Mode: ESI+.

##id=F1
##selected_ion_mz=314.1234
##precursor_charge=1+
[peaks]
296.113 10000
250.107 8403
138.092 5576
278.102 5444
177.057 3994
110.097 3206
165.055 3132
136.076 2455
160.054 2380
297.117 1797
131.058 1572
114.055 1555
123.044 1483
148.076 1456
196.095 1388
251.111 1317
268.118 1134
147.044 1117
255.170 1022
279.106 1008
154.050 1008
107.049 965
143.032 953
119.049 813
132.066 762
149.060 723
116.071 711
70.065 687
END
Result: C14H20NO7+; most likely C14H19NO7 as [M+H]+. No structure assigned. Likely class: Carboxylic acids and derivatives. Eluted at 22 s.
Annotated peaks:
  70.065 C4H8N+
  107.049 C7H7O+
  110.097 C7H12N+
  114.055 C5H8NO2+
  116.071 C5H10NO2+ (C9H10O5 lost)
  119.049 C8H7O+ (C6H13NO6 lost)
  123.044 C7H7O2+ (C7H13NO5 lost)
  132.066 C5H10NO3+ (C9H10O4 lost)
  136.076 C8H10NO+ (C6H10O6 lost)
  138.092 C8H12NO+ (C6H8O6 lost)
  147.044 C9H7O2+ (C5H13NO5 lost)
  148.076 C9H10NO+ (C5H10O6 lost)
  149.060 C9H9O2+ (C5H11NO5 lost)
  154.050 C7H8NO3+ (C7H12O4 lost)
  165.055 C9H9O3+ (C5H11NO4 lost)
  177.057 C13H7N+•
  250.107 C13H16NO4+ (CH2O2 + H2O lost)
  268.118 C13H18NO5+ (CH2O2 lost)
  278.102 C14H16NO5+ (2 H2O lost)
  296.113 C14H18NO6+ (H2O lost)
Chance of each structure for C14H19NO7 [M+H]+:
  O=C(O)C(Cc1ccc(O)cc1)NCC1(O)OCC(O)C1O (in silico) (0.13)
  O=C(O)C(Cc1ccc(O)cc1)NCC(=O)C(O)C(O)CO (in silico) (0.06)
  something else (0.81)

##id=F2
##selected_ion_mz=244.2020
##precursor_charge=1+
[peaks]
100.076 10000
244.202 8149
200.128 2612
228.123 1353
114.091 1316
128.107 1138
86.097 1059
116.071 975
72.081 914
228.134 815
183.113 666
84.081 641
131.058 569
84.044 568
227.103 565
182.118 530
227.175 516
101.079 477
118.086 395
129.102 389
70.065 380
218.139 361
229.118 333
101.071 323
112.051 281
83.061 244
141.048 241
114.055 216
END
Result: C12H26N3O2+; most likely C12H25N3O2 as [M+H]+. No structure assigned. Likely class: Carboxylic acids and derivatives. Eluted at 23 s.
Annotated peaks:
  72.081 C4H10N+ (C8H16N2O2 lost)
  84.044 C4H6NO+ (C8H20N2O lost)
  84.081 C5H10N+ (C7H16N2O2 lost)
  86.097 C5H12N+ (C7H14N2O2 lost)
  100.076 C5H10NO+ (C7H16N2O lost)
  114.091 C6H12NO+ (C6H14N2O lost)
  116.071 C5H10NO2+ (C7H16N2 lost)
  128.107 C7H14NO+ (C5H12N2O lost)
  227.175 C12H23N2O2+ (NH3 lost)
  244.202 precursor
Chance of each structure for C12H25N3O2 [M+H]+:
  CCC(=O)NCCCCNCCCNC(C)=O (in silico) (0.17)
  CCC(=O)NCCCNCCCCNC(C)=O (in silico) (0.04)
  something else (0.79)

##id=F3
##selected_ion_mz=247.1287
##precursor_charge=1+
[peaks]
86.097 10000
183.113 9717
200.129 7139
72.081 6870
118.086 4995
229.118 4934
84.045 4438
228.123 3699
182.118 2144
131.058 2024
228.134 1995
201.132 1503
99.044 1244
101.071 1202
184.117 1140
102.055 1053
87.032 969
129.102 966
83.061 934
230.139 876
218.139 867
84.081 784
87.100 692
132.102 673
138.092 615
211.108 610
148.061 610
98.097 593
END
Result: C10H19N2O5+; most likely C10H18N2O5 as [M+H]+. No structure assigned. Likely class: Carboxylic acids and derivatives. Eluted at 23 s.
Annotated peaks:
  72.081 C4H10N+ (C6H9NO5 lost)
  83.061 C4H7N2+ (C6H12O5 lost)
  84.045 C4H6NO+ (C6H13NO4 lost)
  84.081 C5H10N+ (C5H9NO5 lost)
  86.097 C5H12N+ (C5H7NO5 lost)
  98.097 C6H12N+ (C4H7NO5 lost)
  99.044 C5H7O2+ (C5H12N2O3 lost)
  101.071 C4H9N2O+ (C6H10O4 lost)
  102.055 C4H8NO2+ (C6H11NO3 lost)
  118.086 C5H12NO2+ (C5H7NO3 lost)
  129.102 C6H13N2O+ (C4H6O4 lost)
  132.102 C6H14NO2+ (C4H5NO3 lost)
  138.092 C8H12NO+ (C2H7NO4 lost)
  148.061 C5H10NO4+ (C5H9NO lost)
  183.113 C9H15N2O2+ (CH2O2 + H2O lost)
  211.108 C10H15N2O3+ (2 H2O lost)
  229.118 C10H17N2O4+ (H2O lost)
Chance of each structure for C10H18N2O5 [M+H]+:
  H-glu-val-oh, CC(C)C(NC(=O)C(N)CCC(=O)O)C(=O)O (0.49)
  gamma-glutamylvaline, CC(C)C(NC(=O)CCC(N)C(=O)O)C(=O)O (0.09)
  something else (0.42)

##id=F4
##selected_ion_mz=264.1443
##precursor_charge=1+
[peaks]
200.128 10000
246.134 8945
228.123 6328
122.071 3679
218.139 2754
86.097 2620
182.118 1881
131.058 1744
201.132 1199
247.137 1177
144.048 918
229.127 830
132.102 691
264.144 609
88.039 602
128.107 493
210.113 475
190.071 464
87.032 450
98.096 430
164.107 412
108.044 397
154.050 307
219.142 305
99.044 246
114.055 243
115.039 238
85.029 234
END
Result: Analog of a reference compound (CC(C)CC(NC(C=O)C(O)C(O)C(O)CO)C(=O)O); mass difference -30.0106, -CH2O. Formula C11H21NO6, [M+H]+. Treat the relationship as a lead only. Eluted at 23 s.
Annotated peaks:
  85.029 C4H5O2+ (C7H17NO4 lost)
  86.097 C5H12N+ (C6H10O6 lost)
  88.039 C3H6NO2+ (C8H16O4 lost)
  98.096 C6H12N+ (C5H10O6 lost)
  99.044 C5H7O2+ (C6H15NO4 lost)
  114.055 C5H8NO2+ (C6H14O4 lost)
  128.107 C7H14NO+ (C4H8O5 lost)
  132.102 C6H14NO2+ (C5H8O4 lost)
  164.107 C10H14NO+ (CH8O5 lost)
  182.118 C10H16NO2+ (CH6O4 lost)
  190.071 C7H12NO5+ (C4H10O lost)
  200.128 C10H18NO3+ (CH2O2 + H2O lost)
  210.113 C11H16NO3+ (3 H2O lost)
  218.139 C10H20NO4+ (CH2O2 lost)
  228.123 C11H18NO4+ (2 H2O lost)
  246.134 C11H20NO5+ (H2O lost)
  264.144 precursor

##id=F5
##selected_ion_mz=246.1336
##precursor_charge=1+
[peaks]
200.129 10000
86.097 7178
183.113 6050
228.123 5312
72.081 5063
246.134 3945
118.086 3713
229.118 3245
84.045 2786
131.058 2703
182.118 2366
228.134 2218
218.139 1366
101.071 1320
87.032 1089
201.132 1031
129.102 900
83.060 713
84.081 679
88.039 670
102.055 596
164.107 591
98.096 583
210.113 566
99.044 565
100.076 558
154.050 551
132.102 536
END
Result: The ion is C11H20NO5+. Likely class: Carboxylic acids and derivatives. Eluted at 24 s.
Annotated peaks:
  72.081 C4H10N+ (C7H10O5 lost)
  84.045 C4H6NO+ (C7H14O4 lost)
  84.081 C5H10N+ (C6H10O5 lost)
  86.097 C5H12N+ (C6H8O5 lost)
  88.039 C3H6NO2+ (C8H14O3 lost)
  98.096 C6H12N+ (C5H8O5 lost)
  99.044 C5H7O2+ (C6H13NO3 lost)
  100.076 C5H10NO+ (C6H10O4 lost)
  102.055 C4H8NO2+ (C7H12O3 lost)
  118.086 C5H12NO2+ (C6H8O3 lost)
  132.102 C6H14NO2+ (C5H6O3 lost)
  164.107 C10H14NO+ (CH6O4 lost)
  182.118 C10H16NO2+ (CH2O2 + H2O lost)
  200.129 C10H18NO3+ (CH2O2 lost)
  210.113 C11H16NO3+ (2 H2O lost)
  218.139 C10H20NO4+ (CO lost)
  228.123 C11H18NO4+ (H2O lost)
  246.134 precursor

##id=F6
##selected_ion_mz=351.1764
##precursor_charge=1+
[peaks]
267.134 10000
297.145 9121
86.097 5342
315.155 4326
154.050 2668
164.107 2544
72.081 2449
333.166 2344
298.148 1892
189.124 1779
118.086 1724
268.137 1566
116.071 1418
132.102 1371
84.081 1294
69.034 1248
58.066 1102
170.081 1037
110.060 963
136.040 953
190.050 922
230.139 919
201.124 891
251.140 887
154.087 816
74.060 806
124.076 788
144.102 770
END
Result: C14H27N2O8+; most likely C14H26N2O8 as [M+H]+. No structure assigned. Eluted at 27 s.
Annotated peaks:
  58.066 C3H8N+
  69.034 C4H5O+
  72.081 C4H10N+
  74.060 C3H8NO+
  84.081 C5H10N+
  86.097 C5H12N+
  110.060 C6H8NO+
  116.071 C5H10NO2+
  118.086 C5H12NO2+
  124.076 C7H10NO+
  132.102 C6H14NO2+
  136.040 C7H6NO2+
  144.102 C7H14NO2+
  154.050 C7H8NO3+ (C7H19NO5 lost)
  154.087 C8H12NO2+ (C6H15NO6 lost)
  164.107 C10H14NO+ (C4H13NO7 lost)
  170.081 C8H12NO3+ (C6H15NO5 lost)
  189.124 C8H17N2O3+ (C6H10O5 lost)
  190.050 C10H8NO3+ (C4H19NO5 lost)
  201.124 C9H17N2O3+ (C5H10O5 lost)
  230.139 C11H20NO4+ (C3H7NO4 lost)
  251.140 C13H19N2O3+ (CH8O5 lost)
  267.134 C13H19N2O4+ (CH8O4 lost)
  297.145 C14H21N2O5+ (3 H2O lost)
  315.155 C14H23N2O6+ (2 H2O lost)
  333.166 C14H25N2O7+ (H2O lost)

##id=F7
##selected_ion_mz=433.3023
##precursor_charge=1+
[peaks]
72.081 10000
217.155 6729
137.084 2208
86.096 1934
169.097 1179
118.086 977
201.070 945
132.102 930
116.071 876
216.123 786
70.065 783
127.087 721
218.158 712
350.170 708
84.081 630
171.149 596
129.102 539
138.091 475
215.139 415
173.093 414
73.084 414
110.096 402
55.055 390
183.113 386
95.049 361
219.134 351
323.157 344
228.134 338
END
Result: The ion is C20H41N4O6+. Likely class: Carboxylic acids and derivatives. Eluted at 29 s.
Annotated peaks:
  70.065 C4H8N+
  72.081 C4H10N+
  84.081 C5H10N+
  86.096 C5H12N+
  110.096 C7H12N+
  116.071 C5H10NO2+
  118.086 C5H12NO2+
  127.087 C6H11N2O+
  129.102 C6H13N2O+
  132.102 C6H14NO2+
  137.084 C8H11NO+•
  138.091 C8H12NO+
  169.097 C8H13N2O2+
  171.149 C9H19N2O+
  173.093 C7H13N2O3+
  201.070 C16H9+
  215.139 C10H19N2O3+
  216.123 C10H18NO4+
  217.155 C10H21N2O3+

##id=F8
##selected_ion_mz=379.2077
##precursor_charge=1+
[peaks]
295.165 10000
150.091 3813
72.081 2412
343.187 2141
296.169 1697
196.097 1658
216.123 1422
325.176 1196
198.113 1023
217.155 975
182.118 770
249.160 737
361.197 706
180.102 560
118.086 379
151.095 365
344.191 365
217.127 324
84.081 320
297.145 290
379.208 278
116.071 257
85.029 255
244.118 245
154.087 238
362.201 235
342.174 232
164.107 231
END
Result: C16H31N2O8+; most likely C16H30N2O8 as [M+H]+. No structure assigned. Likely class: Carboxylic acids and derivatives. Eluted at 29 s.
Annotated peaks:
  72.081 C4H10N+
  150.091 C9H12NO+
  180.102 C10H14NO2+ (C6H17NO6 lost)
  182.118 C10H16NO2+ (C6H15NO6 lost)
  196.097 C10H14NO3+ (C6H17NO5 lost)
  198.113 C10H16NO3+ (C6H15NO5 lost)
  216.123 C10H18NO4+ (C6H13NO4 lost)
  217.155 C10H21N2O3+ (C6H10O5 lost)
  249.160 C14H21N2O2+ (C2H10O6 lost)
  295.165 C15H23N2O4+ (CH8O4 lost)
  325.176 C16H25N2O5+ (3 H2O lost)
  343.187 C16H27N2O6+ (2 H2O lost)
  361.197 C16H29N2O7+ (H2O lost)
  379.208 precursor
Chance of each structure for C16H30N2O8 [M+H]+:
  CC(C)C(NC(=O)C(NCC(=O)C(O)C(O)C(O)CO)C(C)C)C(=O)O (in silico) (0.12)
  CC(C)C(NC(=O)C(NCC1(O)OC(CO)C(O)C1O)C(C)C)C(=O)O (in silico) (0.04)
  something else (0.84)

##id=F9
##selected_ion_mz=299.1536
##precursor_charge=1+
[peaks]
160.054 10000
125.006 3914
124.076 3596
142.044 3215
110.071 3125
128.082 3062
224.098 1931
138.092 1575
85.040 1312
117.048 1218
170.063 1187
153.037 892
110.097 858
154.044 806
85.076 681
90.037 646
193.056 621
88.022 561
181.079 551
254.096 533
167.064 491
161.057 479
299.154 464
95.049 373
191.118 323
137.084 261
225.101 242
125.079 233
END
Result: C13H23N4O2S+; most likely C13H22N4O2S as [M+H]+. No structure assigned. Likely class: Organonitrogen compounds. Eluted at 30 s.
Annotated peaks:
  85.040 C3H5N2O+
  85.076 C4H9N2+
  88.022 C3H6NS+
  90.037 C3H8NS+
  110.071 C5H8N3+ (C8H15NO2S lost)
  110.097 C7H12N+ (C6H11N3O2S lost)
  117.048 C4H9N2S+ (C9H14N2O2 lost)
  124.076 C7H10NO+ (C6H13N3OS lost)
  125.006 C6H5OS+ (C7H18N4O lost)
  128.082 C5H10N3O+ (C8H13NOS lost)
  138.092 C8H12NO+ (C5H11N3OS lost)
  142.044 C5H8N3S+ (C8H15NO2 lost)
  153.037 C8H9OS+ (C5H14N4O lost)
  154.044 C6H8N3S+ (C7H15NO2 lost)
  160.054 C5H10N3OS+ (C8H13NO lost)
  167.064 C8H11N2S+ (C5H12N2O2 lost)
  170.063 C8H12NOS+ (C5H11N3O lost)
  181.079 C9H13N2S+ (C4H10N2O2 lost)
  224.098 C11H16N2OS+•
  254.096 C11H16N3O2S+ (C2H7N lost)
  299.154 precursor

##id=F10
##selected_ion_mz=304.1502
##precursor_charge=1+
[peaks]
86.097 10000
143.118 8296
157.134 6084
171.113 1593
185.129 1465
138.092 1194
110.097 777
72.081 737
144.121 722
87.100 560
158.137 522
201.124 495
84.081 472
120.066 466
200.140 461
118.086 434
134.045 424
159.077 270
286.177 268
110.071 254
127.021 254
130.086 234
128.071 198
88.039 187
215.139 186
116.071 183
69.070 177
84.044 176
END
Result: C12H22N3O6+; most likely C12H21N3O6 as [M+H]+. No structure assigned. Eluted at 30 s.
Annotated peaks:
  72.081 C4H10N+
  84.081 C5H10N+
  86.097 C5H12N+
  110.097 C7H12N+ (C5H10N2O6 lost)
  118.086 C5H12NO2+ (C7H10N2O4 lost)
  120.066 C4H10NO3+ (C8H12N2O3 lost)
  134.045 C4H8NO4+ (C8H14N2O2 lost)
  138.092 C8H12NO+ (C4H10N2O5 lost)
  143.118 C7H15N2O+ (C5H7NO5 lost)
  157.134 C8H17N2O+ (C4H5NO5 lost)
  171.113 C8H15N2O2+ (C4H7NO4 lost)
  185.129 C9H17N2O2+ (C3H5NO4 lost)
  200.140 C9H18N3O2+ (C3H4O4 lost)
  201.124 C9H17N2O3+ (C3H5NO3 lost)
Chance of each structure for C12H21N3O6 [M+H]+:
  Gly-Ile-Asp, CCC(C)C(NC(=O)CN)C(=O)NC(CC(=O)O)C(=O)O (0.10)
  Gly-Leu-Asp, CC(C)CC(NC(=O)CN)C(=O)NC(CC(=O)O)C(=O)O (0.06)
  something else (0.84)

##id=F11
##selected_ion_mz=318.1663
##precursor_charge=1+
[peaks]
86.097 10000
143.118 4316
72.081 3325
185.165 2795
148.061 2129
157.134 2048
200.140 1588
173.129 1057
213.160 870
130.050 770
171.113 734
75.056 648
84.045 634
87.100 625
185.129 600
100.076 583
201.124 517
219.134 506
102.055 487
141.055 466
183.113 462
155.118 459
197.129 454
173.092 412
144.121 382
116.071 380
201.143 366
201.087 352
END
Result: C13H24N3O6+; most likely C13H23N3O6 as [M+H]+. No structure assigned. Likely class: Polypeptides. Eluted at 32 s.
Annotated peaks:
  72.081 C4H10N+
  75.056 C2H7N2O+
  84.045 C4H6NO+
  86.097 C5H12N+
  100.076 C5H10NO+
  102.055 C4H8NO2+
  130.050 C5H8NO3+ (C8H16N2O3 lost)
  141.055 C7H9O3+ (C6H15N3O3 lost)
  143.118 C7H15N2O+ (C6H9NO5 lost)
  148.061 C5H10NO4+ (C8H14N2O2 lost)
  155.118 C8H15N2O+ (C5H9NO5 lost)
  157.134 C8H17N2O+ (C5H7NO5 lost)
  171.113 C8H15N2O2+ (C5H9NO4 lost)
  173.092 C7H13N2O3+ (C6H11NO3 lost)
  173.129 C8H17N2O2+ (C5H7NO4 lost)
  183.113 C9H15N2O2+ (C4H9NO4 lost)
  185.129 C9H17N2O2+ (C4H7NO4 lost)
  185.165 C10H21N2O+ (C3H3NO5 lost)
  197.129 C10H17N2O2+ (C3H7NO4 lost)
  200.140 C9H18N3O2+ (C4H6O4 lost)
  201.124 C9H17N2O3+ (C4H7NO3 lost)
  213.160 C11H21N2O2+ (C2H3NO4 lost)
  219.134 C9H19N2O4+ (C4H5NO2 lost)

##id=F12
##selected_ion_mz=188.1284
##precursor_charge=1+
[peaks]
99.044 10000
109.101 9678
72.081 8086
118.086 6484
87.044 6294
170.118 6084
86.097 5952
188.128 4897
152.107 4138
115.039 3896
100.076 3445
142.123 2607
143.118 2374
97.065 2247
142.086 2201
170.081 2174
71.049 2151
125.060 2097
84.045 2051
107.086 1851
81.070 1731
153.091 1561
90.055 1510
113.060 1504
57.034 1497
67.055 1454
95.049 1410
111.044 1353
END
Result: C9H18NO3+; most likely C9H17NO3 as [M+H]+. No structure assigned. Eluted at 32 s.
Annotated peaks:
  57.034 C3H5O+ (C6H13NO2 lost)
  67.055 C5H7+ (C4H11NO3 lost)
  71.049 C4H7O+ (C5H11NO2 lost)
  72.081 C4H10N+ (C5H8O3 lost)
  81.070 C6H9+ (C3H9NO3 lost)
  84.045 C4H6NO+ (C5H12O2 lost)
  86.097 C5H12N+ (C4H6O3 lost)
  87.044 C4H7O2+ (C5H11NO lost)
  90.055 C3H8NO2+ (C6H10O lost)
  95.049 C6H7O+ (C3H11NO2 lost)
  97.065 C6H9O+ (C3H9NO2 lost)
  99.044 C5H7O2+ (C4H11NO lost)
  100.076 C5H10NO+ (C4H8O2 lost)
  107.086 C8H11+ (CH7NO3 lost)
  109.101 C8H13+ (CH5NO3 lost)
  111.044 C6H7O2+ (C3H11NO lost)
  113.060 C6H9O2+ (C3H9NO lost)
  115.039 C5H7O3+ (C4H11N lost)
  118.086 C5H12NO2+ (C4H6O lost)
  125.060 C7H9O2+ (C2H9NO lost)
  142.086 C7H12NO2+ (C2H6O lost)
  142.123 C8H16NO+ (CH2O2 lost)
  152.107 C9H14NO+ (2 H2O lost)
  153.091 C9H13O2+ (H2O + NH3 lost)
  170.118 C9H16NO2+ (H2O lost)
  188.128 precursor

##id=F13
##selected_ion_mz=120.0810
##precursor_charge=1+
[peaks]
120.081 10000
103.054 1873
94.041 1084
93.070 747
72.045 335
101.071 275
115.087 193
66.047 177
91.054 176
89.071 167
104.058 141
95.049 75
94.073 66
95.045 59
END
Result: The ion is C8H10N+. Eluted at 33 s.
Annotated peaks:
  91.054 C7H7+ (CH3N lost)
  93.070 C7H9+ (HCN lost)
  103.054 C8H7+ (NH3 lost)
  120.081 precursor

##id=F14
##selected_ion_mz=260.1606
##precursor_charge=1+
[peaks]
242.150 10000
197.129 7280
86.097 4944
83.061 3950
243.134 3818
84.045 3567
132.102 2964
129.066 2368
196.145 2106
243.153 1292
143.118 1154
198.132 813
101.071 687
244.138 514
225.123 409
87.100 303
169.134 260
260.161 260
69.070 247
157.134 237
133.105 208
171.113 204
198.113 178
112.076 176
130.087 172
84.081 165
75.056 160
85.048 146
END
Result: C11H22N3O4+; most likely C11H21N3O4 as [M+H]+. No structure assigned. Likely class: Carboxylic acids and derivatives. Eluted at 33 s.
Annotated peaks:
  83.061 C4H7N2+ (C7H15NO4 lost)
  84.045 C4H6NO+ (C7H16N2O3 lost)
  86.097 C5H12N+ (C6H10N2O4 lost)
  101.071 C4H9N2O+ (C7H13NO3 lost)
  129.066 C5H9N2O2+ (C6H13NO2 lost)
  132.102 C6H14NO2+ (C5H8N2O2 lost)
  143.118 C7H15N2O+ (C4H7NO3 lost)
  196.145 C10H18N3O+ (CH2O2 + H2O lost)
  197.129 C10H17N2O2+ (CH5NO2 lost)
  225.123 C11H17N2O3+ (H2O + NH3 lost)
  242.150 C11H20N3O3+ (H2O lost)
  243.134 C11H19N2O4+ (NH3 lost)
  260.161 precursor
Chance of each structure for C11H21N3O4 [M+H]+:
  Gln-Ile, CCC(C)C(NC(=O)C(N)CCC(N)=O)C(=O)O (0.10)
  Gln-Leu, CC(C)CC(NC(=O)C(N)CCC(N)=O)C(=O)O (0.06)
  something else (0.84)

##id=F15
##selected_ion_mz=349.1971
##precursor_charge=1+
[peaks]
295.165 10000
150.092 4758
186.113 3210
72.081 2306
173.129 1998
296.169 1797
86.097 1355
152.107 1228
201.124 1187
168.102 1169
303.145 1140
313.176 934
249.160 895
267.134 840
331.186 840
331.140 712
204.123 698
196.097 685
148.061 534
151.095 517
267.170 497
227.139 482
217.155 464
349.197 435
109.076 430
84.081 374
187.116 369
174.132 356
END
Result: C15H29N2O7+; most likely C15H28N2O7 as [M+H]+. No structure assigned. Likely class: Carboxylic acids and derivatives. Eluted at 33 s.
Annotated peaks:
  72.081 C4H10N+
  86.097 C5H12N+
  109.076 C6H9N2+
  148.061 C5H10NO4+
  150.092 C9H12NO+ (C6H17NO6 lost)
  152.107 C9H14NO+ (C6H15NO6 lost)
  168.102 C9H14NO2+ (C6H15NO5 lost)
  173.129 C8H17N2O2+ (C7H12O5 lost)
  186.113 C9H16NO3+ (C6H13NO4 lost)
  201.124 C9H17N2O3+ (C6H12O4 lost)
  204.123 C9H18NO4+ (C6H11NO3 lost)
  217.155 C10H21N2O3+ (C5H8O4 lost)
  227.139 C11H19N2O3+ (C4H10O4 lost)
  249.160 C14H21N2O2+ (CH8O5 lost)
  267.134 C13H19N2O4+ (C2H10O3 lost)
  267.170 C14H23N2O3+ (CH6O4 lost)
  295.165 C15H23N2O4+ (3 H2O lost)
  303.145 C14H23O7+ (CH6N2 lost)
  313.176 C15H25N2O5+ (2 H2O lost)
  331.186 C15H27N2O6+ (H2O lost)
  349.197 precursor

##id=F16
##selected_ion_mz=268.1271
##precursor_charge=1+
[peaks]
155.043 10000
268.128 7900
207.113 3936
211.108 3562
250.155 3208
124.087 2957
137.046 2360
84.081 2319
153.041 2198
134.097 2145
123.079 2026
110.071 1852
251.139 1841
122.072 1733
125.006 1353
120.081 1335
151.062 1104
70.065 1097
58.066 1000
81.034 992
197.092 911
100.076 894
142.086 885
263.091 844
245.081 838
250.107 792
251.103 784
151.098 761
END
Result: The ion is C10H19N3NaO4+. This ion alone may not settle the call. Eluted at 34 s.
Annotated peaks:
  58.066 C3H8N+
  70.065 C4H8N+ (C6H11N2NaO4 lost)
  81.034 C5H5O+ (C5H14N3NaO3 lost)
  84.081 C5H10N+ (C5H9N2NaO4 lost)
  100.076 C5H10NO+ (C5H9N2NaO3 lost)
  110.071 C5H8N3+ (C5H11NaO4 lost)
  120.081 C8H10N+ (C2H9N2NaO4 lost)
  122.072 C6H8N3+ (C4H11NaO4 lost)
  124.087 C6H10N3+ (C4H9NaO4 lost)
  134.097 C9H12N+ (CH7N2NaO4 lost)
  142.086 C7H12NO2+ (C3H7N2NaO2 lost)
  155.043 C4H8N2NaO3+ (C6H11NO lost)
  197.092 C9H13N2O3+ (CH6NNaO lost)
  211.108 C10H15N2O3+ (H4NNaO lost)
  268.128 precursor

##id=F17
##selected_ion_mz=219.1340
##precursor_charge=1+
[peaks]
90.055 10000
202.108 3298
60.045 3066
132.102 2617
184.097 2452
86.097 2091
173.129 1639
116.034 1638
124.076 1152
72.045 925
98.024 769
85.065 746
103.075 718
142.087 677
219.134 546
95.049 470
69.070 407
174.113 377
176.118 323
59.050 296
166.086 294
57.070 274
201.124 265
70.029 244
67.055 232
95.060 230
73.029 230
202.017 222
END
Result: C9H19N2O4+; most likely C9H18N2O4 as [M+H]+. No structure assigned. Likely class: Carboxylic acids and derivatives. Eluted at 36 s.
Annotated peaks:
  60.045 C2H6NO+ (C7H13NO3 lost)
  69.070 C5H9+ (C4H10N2O4 lost)
  72.045 C3H6NO+ (C6H13NO3 lost)
  85.065 C5H9O+ (C4H10N2O3 lost)
  86.097 C5H12N+ (C4H7NO4 lost)
  90.055 C3H8NO2+ (C6H11NO2 lost)
  95.049 C6H7O+ (C3H12N2O3 lost)
  98.024 C4H4NO2+ (C5H15NO2 lost)
  103.075 C5H11O2+ (C4H8N2O2 lost)
  116.034 C4H6NO3+ (C5H13NO lost)
  124.076 C7H10NO+ (C2H9NO3 lost)
  132.102 C6H14NO2+ (C3H5NO2 lost)
  142.087 C7H12NO2+ (C2H7NO2 lost)
  173.129 C8H17N2O2+ (CH2O2 lost)
  184.097 C9H14NO3+ (H2O + NH3 lost)
  202.108 C9H16NO4+ (NH3 lost)
  219.134 precursor
Chance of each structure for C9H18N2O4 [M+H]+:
  Pantothenamide, CC(C)(CO)C(O)C(=O)NCCC(N)=O (0.47)
  CC(C)(CN)C(O)C(=O)NCCC(=O)O (0.04)
  something else (0.49)

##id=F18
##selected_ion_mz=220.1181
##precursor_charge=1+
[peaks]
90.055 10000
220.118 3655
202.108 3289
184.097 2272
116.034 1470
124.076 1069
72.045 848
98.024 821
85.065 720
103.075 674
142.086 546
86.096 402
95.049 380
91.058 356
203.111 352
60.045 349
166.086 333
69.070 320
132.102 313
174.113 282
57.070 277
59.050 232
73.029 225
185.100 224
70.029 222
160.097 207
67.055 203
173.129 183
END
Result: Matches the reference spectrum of pantothenic acid. Formula C9H17NO5, ion [M+H]+, structure CC(C)(CO)C(O)C(=O)NCCC(=O)O. (Organooxygen compounds). Eluted at 36 s.
Annotated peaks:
  57.070 C4H9+ (C5H9NO5 lost)
  59.050 C3H7O+ (C6H11NO4 lost)
  67.055 C5H7+ (C4H11NO5 lost)
  69.070 C5H9+ (C4H9NO5 lost)
  70.029 C3H4NO+ (C6H14O4 lost)
  72.045 C3H6NO+ (C6H12O4 lost)
  73.029 C3H5O2+ (C6H13NO3 lost)
  85.065 C5H9O+ (C4H9NO4 lost)
  86.096 C5H12N+ (C4H6O5 lost)
  90.055 C3H8NO2+ (C6H10O3 lost)
  95.049 C6H7O+ (C3H11NO4 lost)
  98.024 C4H4NO2+ (C5H14O3 lost)
  103.075 C5H11O2+ from *C(O)C(C)(C)CO
  116.034 C4H6NO3+ from *C(=O)NCCC(=O)O
  124.076 C7H10NO+ (C2H8O4 lost)
  142.086 C7H12NO2+ (C2H6O3 lost)
  160.097 C7H14NO3+ from *CNC(=O)C(O)C(C)(C)CO
  166.086 C9H12NO2+ (3 H2O lost)
  174.113 C8H16NO3+ (CH2O2 lost)
  184.097 C9H14NO3+ (2 H2O lost)
  202.108 C9H16NO4+ (H2O lost)
  220.118 precursor

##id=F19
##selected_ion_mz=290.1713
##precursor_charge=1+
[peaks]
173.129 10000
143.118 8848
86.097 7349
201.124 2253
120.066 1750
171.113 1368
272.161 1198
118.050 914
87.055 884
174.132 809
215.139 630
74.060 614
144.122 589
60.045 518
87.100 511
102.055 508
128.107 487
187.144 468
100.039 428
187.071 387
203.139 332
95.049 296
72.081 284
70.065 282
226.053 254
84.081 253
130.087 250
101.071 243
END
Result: C12H24N3O5+; most likely C12H23N3O5 as [M+H]+. No structure assigned. Likely class: Carboxylic acids and derivatives. Eluted at 36 s.
Annotated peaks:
  60.045 C2H6NO+
  74.060 C3H8NO+
  86.097 C5H12N+
  87.055 C3H7N2O+
  100.039 C4H6NO2+ (C8H18N2O3 lost)
  102.055 C4H8NO2+ (C8H16N2O3 lost)
  118.050 C4H8NO3+ (C8H16N2O2 lost)
  120.066 C4H10NO3+ (C8H14N2O2 lost)
  128.107 C7H14NO+ (C5H10N2O4 lost)
  143.118 C7H15N2O+ (C5H9NO4 lost)
  171.113 C8H15N2O2+ (C4H9NO3 lost)
  173.129 C8H17N2O2+ (C4H7NO3 lost)
  187.144 C9H19N2O2+ (C3H5NO3 lost)
  201.124 C9H17N2O3+ (C3H7NO2 lost)
  215.139 C10H19N2O3+ (C2H5NO2 lost)
  272.161 C12H22N3O4+ (H2O lost)
Chance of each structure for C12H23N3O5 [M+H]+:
  Leu-Ser-Ala, CC(C)CC(N)C(=O)NC(CO)C(=O)NC(C)C(=O)O (0.08)
  Ser-Leu-Ala, CC(C)CC(NC(=O)C(N)CO)C(=O)NC(C)C(=O)O (0.07)
  Gly-Leu-Thr, CC(C)CC(NC(=O)CN)C(=O)NC(C(=O)O)C(C)O (0.06)
  something else (0.79)

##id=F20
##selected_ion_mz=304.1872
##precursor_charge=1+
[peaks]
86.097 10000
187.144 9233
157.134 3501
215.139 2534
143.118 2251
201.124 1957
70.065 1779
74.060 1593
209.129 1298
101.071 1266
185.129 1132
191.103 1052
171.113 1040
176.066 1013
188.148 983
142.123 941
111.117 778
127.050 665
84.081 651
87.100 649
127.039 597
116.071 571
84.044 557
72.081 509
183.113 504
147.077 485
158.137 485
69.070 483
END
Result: C13H26N3O5+; most likely C13H25N3O5 as [M+H]+. No structure assigned. Likely class: Polypeptides. Eluted at 37 s.
Annotated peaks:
  69.070 C5H9+
  70.065 C4H8N+
  72.081 C4H10N+
  74.060 C3H8NO+
  84.044 C4H6NO+
  84.081 C5H10N+
  86.097 C5H12N+
  101.071 C4H9N2O+
  111.117 C8H15+ (C5H11N3O5 lost)
  116.071 C5H10NO2+ (C8H16N2O3 lost)
  127.039 C6H7O3+ (C7H19N3O2 lost)
  127.050 C5H7N2O2+ (C8H19NO3 lost)
  142.123 C8H16NO+ (C5H10N2O4 lost)
  143.118 C7H15N2O+ (C6H11NO4 lost)
  147.077 C5H11N2O3+ (C8H15NO2 lost)
  157.134 C8H17N2O+ (C5H9NO4 lost)
  171.113 C8H15N2O2+ (C5H11NO3 lost)
  176.066 C5H10N3O4+ (C8H16O lost)
  183.113 C9H15N2O2+ (C4H11NO3 lost)
  185.129 C9H17N2O2+ (C4H9NO3 lost)
  187.144 C9H19N2O2+ (C4H7NO3 lost)
  191.103 C7H15N2O4+ (C6H11NO lost)
  201.124 C9H17N2O3+ (C4H9NO2 lost)
  209.129 C11H17N2O2+ (C2H9NO3 lost)
  215.139 C10H19N2O3+ (C3H7NO2 lost)
Chance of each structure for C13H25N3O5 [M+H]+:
  Ile-Ala-Thr, CCC(C)C(N)C(=O)NC(C)C(=O)NC(C(=O)O)C(C)O (0.23)
  Leu-Ala-Thr, CC(C)CC(N)C(=O)NC(C)C(=O)NC(C(=O)O)C(C)O (0.06)
  something else (0.71)

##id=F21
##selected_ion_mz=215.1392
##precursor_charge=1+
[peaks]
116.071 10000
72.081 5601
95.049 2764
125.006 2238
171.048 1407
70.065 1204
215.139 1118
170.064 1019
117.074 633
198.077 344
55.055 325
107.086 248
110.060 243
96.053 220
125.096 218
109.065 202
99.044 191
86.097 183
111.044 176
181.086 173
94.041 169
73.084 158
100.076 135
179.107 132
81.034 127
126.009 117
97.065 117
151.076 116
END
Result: The ion is C10H19N2O3+. Likely class: Carboxylic acids and derivatives. Eluted at 38 s.
Annotated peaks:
  70.065 C4H8N+ (C6H11NO3 lost)
  72.081 C4H10N+ (C6H9NO3 lost)
  95.049 C6H7O+ (C4H12N2O2 lost)
  116.071 C5H10NO2+ (C5H9NO lost)
  215.139 precursor

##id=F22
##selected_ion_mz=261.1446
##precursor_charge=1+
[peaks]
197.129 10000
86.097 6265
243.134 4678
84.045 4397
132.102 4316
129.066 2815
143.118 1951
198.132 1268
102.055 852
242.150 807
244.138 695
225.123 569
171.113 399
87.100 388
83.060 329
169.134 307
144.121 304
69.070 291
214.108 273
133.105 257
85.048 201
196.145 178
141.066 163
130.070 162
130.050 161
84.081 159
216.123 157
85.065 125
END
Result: C11H21N2O5+; most likely C11H20N2O5 as [M+H]+. No structure assigned. Likely class: Carboxylic acids and derivatives. Eluted at 38 s.
Annotated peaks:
  84.045 C4H6NO+ (C7H15NO4 lost)
  86.097 C5H12N+ (C6H9NO5 lost)
  102.055 C4H8NO2+ (C7H13NO3 lost)
  129.066 C5H9N2O2+ (C6H12O3 lost)
  132.102 C6H14NO2+ (C5H7NO3 lost)
  143.118 C7H15N2O+ (C4H6O4 lost)
  197.129 C10H17N2O2+ (CH2O2 + H2O lost)
  225.123 C11H17N2O3+ (2 H2O lost)
  243.134 C11H19N2O4+ (H2O lost)
Chance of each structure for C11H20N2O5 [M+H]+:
  glutamylisoleucine, CCC(C)C(NC(=O)C(N)CCC(=O)O)C(=O)O (0.43)
  Glu-Leu, CC(C)CC(NC(=O)C(N)CCC(=O)O)C(=O)O (0.03)
  gamma-Glu-Ile, CCC(C)C(NC(=O)CCC(N)C(=O)O)C(=O)O (0.03)
  something else (0.51)

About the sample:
Organism or sample type: Homo sapiens
Instrument: Q Exactive
Study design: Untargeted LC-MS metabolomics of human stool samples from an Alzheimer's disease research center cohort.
Material: stool
Data set: U19 Stanford ADRC Samples
Tags: metabolomics, stool samples
